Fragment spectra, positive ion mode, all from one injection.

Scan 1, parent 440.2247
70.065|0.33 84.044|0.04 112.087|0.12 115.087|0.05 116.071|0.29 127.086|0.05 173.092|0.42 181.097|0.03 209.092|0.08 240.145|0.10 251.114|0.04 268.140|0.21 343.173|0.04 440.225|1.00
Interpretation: Ion C18H30N7O6+, likely [M+H]+ of C18H29N7O6; structure open. tR 0.5 min.
Peaks: 440.225: precursor | 343.173: C13H23N6O5+ | 268.140: C11H18N5O3+ | 251.114: C11H15N4O3+ | 209.092: C10H13N2O3+ | 181.097: C9H13N2O2+ | 173.092: C7H13N2O3+ | 127.086: C6H11N2O+ | 116.071: C5H10NO2+ | 115.087: C5H11N2O+ | 112.087: C5H10N3+ | 84.044: C4H6NO+ | 70.065: C4H8N+
Possible structures for C18H29N7O6 [M+H]+ (probability): 0.21 N=C(N)NCCCC(NC(=O)C1CCC(=O)N1)C(=O)NCC(=O)N1CCCC1C(=O)O (in silico) | 0.79 something else

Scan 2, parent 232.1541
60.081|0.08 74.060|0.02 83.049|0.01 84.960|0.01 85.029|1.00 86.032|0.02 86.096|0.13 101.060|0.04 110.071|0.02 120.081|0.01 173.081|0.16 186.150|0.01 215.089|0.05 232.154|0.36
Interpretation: [M+H]+ of CAR 4:0, C11H21NO4 (rule-based lipid annotation). tR 0.6 min.
Peaks: 232.154: precursor | 173.081: C8H13O4+ | 86.096: C5H12N+ | 85.029: C4H5O2+ | 60.081: C3H10N+

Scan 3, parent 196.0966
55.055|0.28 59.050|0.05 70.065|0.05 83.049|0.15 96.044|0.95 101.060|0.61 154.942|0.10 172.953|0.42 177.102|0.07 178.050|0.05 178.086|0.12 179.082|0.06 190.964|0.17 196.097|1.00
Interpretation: Composition C10H14NO3+; not identified further. tR 0.4 min.
Peaks: 196.097: precursor | 178.086: C10H12NO2+ | 101.060: C5H9O2+ | 96.044: C5H6NO+ | 83.049: C5H7O+ | 70.065: C4H8N+ | 59.050: C3H7O+ | 55.055: C4H7+

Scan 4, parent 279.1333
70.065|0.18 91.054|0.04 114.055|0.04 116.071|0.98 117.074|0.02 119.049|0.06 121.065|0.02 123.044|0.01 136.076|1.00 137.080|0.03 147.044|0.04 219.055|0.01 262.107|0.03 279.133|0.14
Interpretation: Putatively tyrosyl-proline (C14H18N2O4, [M+H]+): O=C(O)C1CCCN1C(=O)C(N)Cc1ccc(O)cc1. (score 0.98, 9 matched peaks). tR 0.6 min.
Peaks: 279.133: precursor | 262.107: C14H16NO4+ | 147.044: C9H7O2+ | 136.076: C8H10NO+ tyrosine immonium | 121.065: C8H9O+ | 119.049: C8H7O+ | 116.071: C5H10NO2+ (*N1CCCC1C(=O)O) | 114.055: C5H8NO2+ (*N1CCCC1C(=O)O) | 91.054: C7H7+ benzyl/tropylium | 70.065: C4H8N+ pyrrolinium (proline/pyrrolidine immonium)

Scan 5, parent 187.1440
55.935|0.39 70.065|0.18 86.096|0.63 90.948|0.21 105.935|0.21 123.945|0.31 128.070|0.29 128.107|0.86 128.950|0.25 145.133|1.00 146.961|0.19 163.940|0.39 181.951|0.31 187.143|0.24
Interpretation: N-(5-acetamidopentyl)acetamide, CC(=O)NCCCCCNC(C)=O; C9H18N2O2, [M+H]+. No standard was run. tR 0.7 min.
Peaks: 187.143: precursor | 145.133: C7H17N2O+ | 128.107: C7H14NO+ (*CCCCCNC(C)=O) | 128.070: C6H10NO2+ | 86.096: C5H12N+ | 70.065: C4H8N+
Possible structures for C9H18N2O2 [M+H]+ (probability): 0.91 N-(5-acetamidopentyl)acetamide, CC(=O)NCCCCCNC(C)=O | 0.09 something else

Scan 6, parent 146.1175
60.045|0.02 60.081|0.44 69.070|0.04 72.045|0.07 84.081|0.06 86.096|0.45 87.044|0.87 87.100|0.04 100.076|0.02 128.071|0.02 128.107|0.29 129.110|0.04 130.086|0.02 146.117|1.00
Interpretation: Composition C7H16NO2+; not identified further. tR 0.3 min.
Peaks: 146.117: precursor | 128.107: C7H14NO+ | 87.044: C4H7O2+ | 86.096: C5H12N+ | 84.081: C5H10N+ | 72.045: C3H6NO+ | 69.070: C5H9+ | 60.081: C3H10N+

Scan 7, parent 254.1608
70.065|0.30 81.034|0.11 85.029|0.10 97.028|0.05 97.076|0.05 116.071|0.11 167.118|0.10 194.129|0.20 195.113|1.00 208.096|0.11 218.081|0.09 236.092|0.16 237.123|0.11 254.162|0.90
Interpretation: Ion C11H20N5O2+, likely [M+H]+ of C11H19N5O2; structure open. tR 0.4 min.
Peaks: 254.162: precursor | 208.096: C9H12N4O2+• | 195.113: C10H15N2O2+ | 194.129: C10H16N3O+ | 167.118: C9H15N2O+ | 116.071: C5H10NO2+ | 97.076: C5H9N2+ | 97.028: C5H5O2+ | 85.029: C4H5O2+ | 81.034: C5H5O+ | 70.065: C4H8N+
Possible structures for C11H19N5O2 [M+H]+ (probability): 0.49 Verpacamide A, NC(N)=NCCCC1NC(=O)C2CCCN2C1=O | 0.51 something else

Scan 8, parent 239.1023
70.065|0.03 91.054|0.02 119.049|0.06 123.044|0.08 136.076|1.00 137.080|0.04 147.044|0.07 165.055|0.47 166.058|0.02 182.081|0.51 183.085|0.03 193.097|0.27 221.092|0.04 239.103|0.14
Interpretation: [M+H]+ of Gly-Tyr (C11H14N2O4); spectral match. NCC(=O)NC(Cc1ccc(O)cc1)C(=O)O. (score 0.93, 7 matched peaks). tR 0.4 min.
Peaks: 239.103: precursor | 193.097: C10H13N2O2+ | 182.081: C9H12NO3+ (*NC(Cc1ccc(O)cc1)C(=O)O) | 165.055: C9H9O3+ (*C(Cc1ccc(O)cc1)C(=O)O) | 147.044: C9H7O2+ | 136.076: C8H10NO+ tyrosine immonium | 123.044: C7H7O2+ | 119.049: C8H7O+ | 91.054: C7H7+ benzyl/tropylium

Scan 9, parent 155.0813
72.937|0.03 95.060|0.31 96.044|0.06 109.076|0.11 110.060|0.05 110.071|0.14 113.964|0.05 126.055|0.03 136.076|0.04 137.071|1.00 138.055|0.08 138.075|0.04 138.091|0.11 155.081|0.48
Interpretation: Composition C7H11N2O2+; not identified further. tR 0.3 min.
Peaks: 155.081: precursor | 138.055: C7H8NO2+ | 137.071: C7H9N2O+ | 110.060: C6H8NO+ | 109.076: C6H9N2+ | 96.044: C5H6NO+ | 95.060: C5H7N2+

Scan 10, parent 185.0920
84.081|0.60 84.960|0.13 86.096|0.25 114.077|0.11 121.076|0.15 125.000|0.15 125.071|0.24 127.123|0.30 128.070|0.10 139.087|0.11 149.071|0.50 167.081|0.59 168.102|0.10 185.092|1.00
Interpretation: Composition C8H13N2O3+; not identified further. tR 0.3 min.
Peaks: 185.092: precursor | 167.081: C8H11N2O2+ | 149.071: C8H9N2O+ | 139.087: C7H11N2O+ | 128.070: C6H10NO2+ | 125.071: C6H9N2O+ | 121.076: C7H9N2+ | 86.096: C5H12N+ | 84.081: C5H10N+

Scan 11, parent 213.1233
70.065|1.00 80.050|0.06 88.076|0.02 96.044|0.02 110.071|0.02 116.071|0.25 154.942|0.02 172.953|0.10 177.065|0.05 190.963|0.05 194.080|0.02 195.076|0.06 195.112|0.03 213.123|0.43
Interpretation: Ion C10H17N2O3+, likely [M+H]+ of C10H16N2O3; structure open. tR 0.3 min.
Peaks: 213.123: precursor | 116.071: C5H10NO2+ | 80.050: C5H6N+ | 70.065: C4H8N+
Possible structures for C10H16N2O3 [M+H]+ (probability): 0.54 Pro-Pro, O=C(O)C1CCCN1C(=O)C1CCCN1 | 0.46 something else

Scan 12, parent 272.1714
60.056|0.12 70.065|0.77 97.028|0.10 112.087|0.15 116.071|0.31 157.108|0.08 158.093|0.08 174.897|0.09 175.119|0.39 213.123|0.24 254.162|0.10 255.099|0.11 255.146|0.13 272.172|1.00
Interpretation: Level 3: C11H21N5O3 | [M+H]+ | Prolylarginine or isomer | N=C(N)NCCCC(NC(=O)C1CCCN1)C(=O)O. tR 0.3 min.
Peaks: 272.172: precursor | 255.146: C11H19N4O3+ | 254.162: C11H20N5O2+ | 213.123: C10H17N2O3+ | 175.119: C6H15N4O2+ | 158.093: C6H12N3O2+ | 157.108: C6H13N4O+ | 116.071: C5H10NO2+ | 112.087: C5H10N3+ | 70.065: C4H8N+

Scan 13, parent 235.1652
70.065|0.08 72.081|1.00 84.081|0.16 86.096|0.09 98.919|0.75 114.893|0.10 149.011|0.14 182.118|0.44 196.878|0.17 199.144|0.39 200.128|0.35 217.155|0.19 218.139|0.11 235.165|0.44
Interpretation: Ion C10H23N2O4+, likely [M+H]+ of C10H22N2O4; structure open. tR 0.2 min.
Peaks: 235.165: precursor | 218.139: C10H20NO4+ | 217.155: C10H21N2O3+ | 200.128: C10H18NO3+ | 199.144: C10H19N2O2+ | 182.118: C10H16NO2+ | 86.096: C5H12N+ | 84.081: C5H10N+ | 72.081: C4H10N+ | 70.065: C4H8N+
Possible structures for C10H22N2O4 [M+H]+ (probability): 0.06 CC(O)C(O)C(O)C(=O)CNCCCCN (in silico) | 0.06 CC1OC(O)C(NCCCCN)C(O)C1O (in silico) | 0.03 CC1OC(NCCCCN)C(O)C(O)C1O (in silico) | 0.85 something else

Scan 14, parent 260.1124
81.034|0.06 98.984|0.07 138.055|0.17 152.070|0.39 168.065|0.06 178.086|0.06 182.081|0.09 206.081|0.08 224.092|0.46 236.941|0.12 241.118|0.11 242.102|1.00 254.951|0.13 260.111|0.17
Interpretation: Ion C11H18NO6+, likely [M+H]+ of C11H17NO6; structure open. tR 0.3 min.
Peaks: 260.111: precursor | 242.102: C11H16NO5+ | 224.092: C11H14NO4+ | 206.081: C11H12NO3+ | 182.081: C9H12NO3+ | 178.086: C10H12NO2+ | 168.065: C8H10NO3+ | 152.070: C8H10NO2+ | 138.055: C7H8NO2+ | 81.034: C5H5O+

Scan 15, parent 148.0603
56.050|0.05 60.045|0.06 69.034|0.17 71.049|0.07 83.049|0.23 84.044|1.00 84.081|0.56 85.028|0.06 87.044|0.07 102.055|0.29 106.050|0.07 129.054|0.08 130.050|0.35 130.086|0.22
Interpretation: glutamic acid, NC(CCC(=O)O)C(=O)O; C5H9NO4, [M+H]+. No standard was run. tR 0.3 min.
Peaks: 130.050: C5H8NO3+ | 106.050: C3H8NO3+ | 102.055: C4H8NO2+ | 87.044: C4H7O2+ | 85.028: C4H5O2+ | 84.044: C4H6NO+ | 71.049: C4H7O+ | 69.034: C4H5O+ | 60.045: C2H6NO+ | 56.050: C3H6N+
Possible structures for C5H9NO4 [M+H]+ (probability): 0.92 glutamic acid, NC(CCC(=O)O)C(=O)O | 0.08 something else

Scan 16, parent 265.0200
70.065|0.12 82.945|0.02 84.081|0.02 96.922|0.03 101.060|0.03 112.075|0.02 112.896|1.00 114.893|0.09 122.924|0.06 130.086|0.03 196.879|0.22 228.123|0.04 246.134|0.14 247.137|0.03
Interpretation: No confident match or formula. tR 0.3 min.

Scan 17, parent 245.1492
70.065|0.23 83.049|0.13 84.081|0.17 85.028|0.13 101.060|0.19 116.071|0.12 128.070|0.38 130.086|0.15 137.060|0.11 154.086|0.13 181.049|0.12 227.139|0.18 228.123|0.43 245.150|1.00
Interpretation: Composition C11H21N2O4+; not identified further. tR 0.4 min.
Peaks: 245.150: precursor | 228.123: C11H18NO4+ | 227.139: C11H19N2O3+ | 154.086: C8H12NO2+ | 137.060: C8H9O2+ | 130.086: C6H12NO2+ | 128.070: C6H10NO2+ | 116.071: C5H10NO2+ | 101.060: C5H9O2+ | 85.028: C4H5O2+ | 84.081: C5H10N+ | 83.049: C5H7O+ | 70.065: C4H8N+

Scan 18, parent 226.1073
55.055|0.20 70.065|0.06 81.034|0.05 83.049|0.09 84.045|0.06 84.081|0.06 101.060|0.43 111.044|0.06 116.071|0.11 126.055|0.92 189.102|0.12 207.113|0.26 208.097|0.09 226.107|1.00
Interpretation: Ion C11H16NO4+, likely [M+H]+ of C11H15NO4; structure open. tR 0.6 min.
Peaks: 226.107: precursor | 208.097: C11H14NO3+ | 126.055: C6H8NO2+ | 116.071: C5H10NO2+ | 111.044: C6H7O2+ | 101.060: C5H9O2+ | 84.081: C5H10N+ | 84.045: C4H6NO+ | 83.049: C5H7O+ | 81.034: C5H5O+ | 70.065: C4H8N+ | 55.055: C4H7+
Possible structures for C11H15NO4 [M+H]+ (probability): 0.17 5-(3-hydroxy-2-methyl-4-oxo-1-pyridinyl)pentanoic acid, Cc1c(O)c(=O)ccn1CCCCC(=O)O | 0.06 Cc1cc(O)cc(=O)n1CCCCC(=O)O (in silico) | 0.77 something else

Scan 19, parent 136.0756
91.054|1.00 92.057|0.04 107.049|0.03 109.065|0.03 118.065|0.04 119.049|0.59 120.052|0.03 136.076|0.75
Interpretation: Composition C8H10NO+; not identified further. May be an in-source fragment. tR 0.3 min.
Peaks: 136.076: precursor | 119.049: C8H7O+ | 118.065: C8H8N+ | 91.054: C7H7+

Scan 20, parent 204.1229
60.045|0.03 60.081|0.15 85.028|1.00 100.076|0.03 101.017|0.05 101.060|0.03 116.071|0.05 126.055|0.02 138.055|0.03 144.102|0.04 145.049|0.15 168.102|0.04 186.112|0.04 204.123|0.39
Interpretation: Composition C9H18NO4+; not identified further. tR 0.3 min.
Peaks: 204.123: precursor | 186.112: C9H16NO3+ | 145.049: C6H9O4+ | 144.102: C7H14NO2+ | 116.071: C5H10NO2+ | 85.028: C4H5O2+ | 60.081: C3H10N+

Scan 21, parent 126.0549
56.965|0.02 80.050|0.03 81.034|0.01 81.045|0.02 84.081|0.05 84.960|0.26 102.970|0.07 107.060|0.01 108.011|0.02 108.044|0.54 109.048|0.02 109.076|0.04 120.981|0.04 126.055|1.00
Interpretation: Ion C6H8NO2+, likely [M+H]+ of C6H7NO2; structure open. tR 0.3 min.
Peaks: 126.055: precursor | 108.044: C6H6NO+ | 80.050: C5H6N+
Possible structures for C6H7NO2 [M+H]+ (probability): 0.08 4-Aminocatechol, Nc1ccc(O)c(O)c1 | 0.06 4-aminobenzene-1,3-diol, Nc1ccc(O)cc1O | 0.86 something else

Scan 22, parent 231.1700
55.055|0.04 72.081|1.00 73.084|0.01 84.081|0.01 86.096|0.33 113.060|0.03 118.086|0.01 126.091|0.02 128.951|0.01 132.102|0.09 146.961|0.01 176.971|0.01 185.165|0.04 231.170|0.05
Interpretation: Ion C11H23N2O3+, likely [M+H]+ of C11H22N2O3; structure open. tR 0.7 min.
Peaks: 231.170: precursor | 132.102: C6H14NO2+ | 86.096: C5H12N+ | 72.081: C4H10N+ | 55.055: C4H7+
Possible structures for C11H22N2O3 [M+H]+ (probability): 0.08 Valylleucine, CC(C)CC(NC(=O)C(N)C(C)C)C(=O)O | 0.05 ValylIsoleucine, CCC(C)C(NC(=O)C(N)C(C)C)C(=O)O | 0.87 something else

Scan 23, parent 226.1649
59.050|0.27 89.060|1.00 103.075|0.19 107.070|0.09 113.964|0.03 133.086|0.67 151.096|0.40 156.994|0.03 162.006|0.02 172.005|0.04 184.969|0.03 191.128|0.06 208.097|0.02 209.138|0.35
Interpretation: Ion C9H24NO5+, likely [M+NH4]+ of C9H20O5; structure open. tR 0.8 min.
Peaks: 209.138: C9H21O5+ | 191.128: C9H19O4+ | 151.096: C6H15O4+ | 133.086: C6H13O3+ | 107.070: C4H11O3+ | 103.075: C5H11O2+ | 89.060: C4H9O2+ | 59.050: C3H7O+
Possible structures for C9H20O5 [M+NH4]+ (probability): 0.45 COCCOCCOCCOCCO | 0.05 3-[2-[2-(2-hydroxyethoxy)ethoxy]ethoxy]propan-1-ol, OCCCOCCOCCOCCO (in silico) | 0.03 1-[2-[2-(2-hydroxyethoxy)ethoxy]ethoxy]propan-2-ol, CC(O)COCCOCCOCCO (in silico) | 0.47 something else

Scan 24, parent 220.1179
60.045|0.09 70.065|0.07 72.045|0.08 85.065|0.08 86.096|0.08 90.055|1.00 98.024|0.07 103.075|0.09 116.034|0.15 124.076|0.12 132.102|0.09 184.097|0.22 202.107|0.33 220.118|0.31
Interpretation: Putatively pantothenic acid (C9H17NO5, [M+H]+): CC(C)(CO)C(O)C(=O)NCCC(=O)O Isomers are not excluded. tR 0.5 min.
Peaks: 220.118: precursor | 202.107: C9H16NO4+ | 184.097: C9H14NO3+ | 124.076: C7H10NO+ | 116.034: C4H6NO3+ (*C(=O)NCCC(=O)O) | 103.075: C5H11O2+ (*C(O)C(C)(C)CO) | 98.024: C4H4NO2+ | 90.055: C3H8NO2+ | 86.096: C5H12N+ | 85.065: C5H9O+ | 72.045: C3H6NO+

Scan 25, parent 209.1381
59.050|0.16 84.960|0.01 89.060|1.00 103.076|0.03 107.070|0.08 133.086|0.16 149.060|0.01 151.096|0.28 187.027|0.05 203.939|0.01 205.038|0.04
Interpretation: Composition C9H21O5+; not identified further. tR 0.8 min.
Peaks: 151.096: C6H15O4+ | 133.086: C6H13O3+ | 107.070: C4H11O3+ | 89.060: C4H9O2+ | 59.050: C3H7O+

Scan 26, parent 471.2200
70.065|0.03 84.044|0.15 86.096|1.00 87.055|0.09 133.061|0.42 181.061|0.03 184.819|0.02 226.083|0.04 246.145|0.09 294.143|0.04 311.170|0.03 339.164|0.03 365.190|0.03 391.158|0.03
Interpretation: Ion C19H31N6O8+, likely [M+H]+ of C19H30N6O8; structure open. tR 0.8 min.
Peaks: 246.145: C10H20N3O4+ | 133.061: C4H9N2O3+ | 87.055: C3H7N2O+ | 86.096: C5H12N+ | 84.044: C4H6NO+
Possible structures for C19H30N6O8 [M+H]+ (probability): 0.20 CC(C)CC(NC(=O)C(CC(N)=O)NC(=O)C1CCC(=O)N1)C(=O)NC(CC(N)=O)C(=O)O (in silico) | 0.80 something else

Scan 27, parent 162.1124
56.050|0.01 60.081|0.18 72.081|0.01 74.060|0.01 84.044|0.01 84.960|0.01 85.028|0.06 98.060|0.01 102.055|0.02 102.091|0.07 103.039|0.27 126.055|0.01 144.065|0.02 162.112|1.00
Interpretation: Composition C7H16NO3+; not identified further. tR 0.3 min.
Peaks: 162.112: precursor | 103.039: C4H7O3+ | 102.091: C5H12NO+ | 102.055: C4H8NO2+ | 98.060: C5H8NO+ | 85.028: C4H5O2+ | 74.060: C3H8NO+ | 72.081: C4H10N+ | 60.081: C3H10N+

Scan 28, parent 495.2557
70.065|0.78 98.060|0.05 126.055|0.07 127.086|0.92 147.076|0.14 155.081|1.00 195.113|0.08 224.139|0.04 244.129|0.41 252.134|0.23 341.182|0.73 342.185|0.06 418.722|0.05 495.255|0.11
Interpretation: Ion C22H35N6O7+, likely [M+H]+ of C22H34N6O7; structure open. tR 0.4 min.
Peaks: 495.255: precursor | 341.182: C15H25N4O5+ | 252.134: C12H18N3O3+ | 244.129: C10H18N3O4+ | 195.113: C10H15N2O2+ | 155.081: C7H11N2O2+ | 147.076: C5H11N2O3+ | 127.086: C6H11N2O+ | 126.055: C6H8NO2+ | 98.060: C5H8NO+ | 70.065: C4H8N+
Possible structures for C22H34N6O7 [M+H]+ (probability): 0.23 NCC(=O)N1CCCC1C(=O)N1CCCC1C(=O)N1CCCC1C(=O)NC(CCC(N)=O)C(=O)O (in silico) | 0.77 something else

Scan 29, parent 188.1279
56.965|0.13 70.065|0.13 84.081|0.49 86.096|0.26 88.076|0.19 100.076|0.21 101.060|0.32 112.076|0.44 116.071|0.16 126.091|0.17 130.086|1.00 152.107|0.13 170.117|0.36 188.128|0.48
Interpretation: Composition C9H18NO3+; not identified further. tR 0.4 min.
Peaks: 188.128: precursor | 170.117: C9H16NO2+ | 152.107: C9H14NO+ | 130.086: C6H12NO2+ | 126.091: C7H12NO+ | 116.071: C5H10NO2+ | 112.076: C6H10NO+ | 101.060: C5H9O2+ | 100.076: C5H10NO+ | 88.076: C4H10NO+ | 86.096: C5H12N+ | 84.081: C5H10N+ | 70.065: C4H8N+

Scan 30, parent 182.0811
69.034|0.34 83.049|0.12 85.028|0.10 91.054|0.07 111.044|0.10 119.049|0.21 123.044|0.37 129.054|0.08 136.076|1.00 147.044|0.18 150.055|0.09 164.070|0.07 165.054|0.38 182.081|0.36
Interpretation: C9H11NO3, [M+H]+: Tyrosine or an isomer (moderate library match). NC(Cc1ccc(O)cc1)C(=O)O. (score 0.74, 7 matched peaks). tR 0.3 min.
Peaks: 182.081: precursor | 165.054: C9H9O3+ | 147.044: C9H7O2+ | 136.076: C8H10NO+ | 123.044: C7H7O2+ | 119.049: C8H7O+ | 91.054: C7H7+

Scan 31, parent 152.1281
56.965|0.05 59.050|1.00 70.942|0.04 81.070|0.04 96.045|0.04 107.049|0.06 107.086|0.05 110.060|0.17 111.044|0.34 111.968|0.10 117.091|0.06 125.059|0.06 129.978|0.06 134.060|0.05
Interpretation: Ion C6H18NO3+, likely [M+NH4]+ of C6H14O3; structure open. tR 0.6 min.
Peaks: 117.091: C6H13O2+ | 81.070: C6H9+ | 59.050: C3H7O+

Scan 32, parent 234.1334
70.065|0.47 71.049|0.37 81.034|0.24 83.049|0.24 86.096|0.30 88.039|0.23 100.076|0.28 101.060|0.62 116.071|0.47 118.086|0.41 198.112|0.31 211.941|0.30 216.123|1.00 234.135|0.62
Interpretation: Ion C10H20NO5+, likely [M+H]+ of C10H19NO5; structure open. tR 0.4 min.
Peaks: 234.135: precursor | 216.123: C10H18NO4+ | 198.112: C10H16NO3+ | 118.086: C5H12NO2+ | 116.071: C5H10NO2+ | 101.060: C5H9O2+ | 100.076: C5H10NO+ | 88.039: C3H6NO2+ | 86.096: C5H12N+ | 83.049: C5H7O+ | 81.034: C5H5O+ | 71.049: C4H7O+ | 70.065: C4H8N+

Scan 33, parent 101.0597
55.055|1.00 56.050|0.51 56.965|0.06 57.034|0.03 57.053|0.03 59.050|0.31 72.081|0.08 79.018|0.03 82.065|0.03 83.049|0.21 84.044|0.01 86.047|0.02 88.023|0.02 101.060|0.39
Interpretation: Ion C5H9O2+, likely [M+H]+ of C5H8O2; structure open. tR 0.3 min.
Peaks: 101.060: precursor | 83.049: C5H7O+ | 59.050: C3H7O+ | 55.055: C4H7+
Possible structures for C5H8O2 [M+H]+ (probability): 0.49 5-valerolactone, O=C1CCCCO1 | 0.05 4-pentenoic acid, C=CCCC(=O)O | 0.05 Gamma-Valerolactone, CC1CCC(=O)O1 | 0.03 Glutaraldehyde, O=CCCCC=O | 0.38 something else

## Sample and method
Sample origin: Homo sapiens
Instrument: Q Exactive
Preparation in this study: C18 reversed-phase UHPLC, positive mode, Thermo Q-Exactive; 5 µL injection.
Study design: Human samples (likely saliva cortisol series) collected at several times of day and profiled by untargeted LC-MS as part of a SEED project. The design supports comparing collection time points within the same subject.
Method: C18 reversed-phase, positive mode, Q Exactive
Time: 12:00
Dataset: SEED - - part 1 Jan 2018
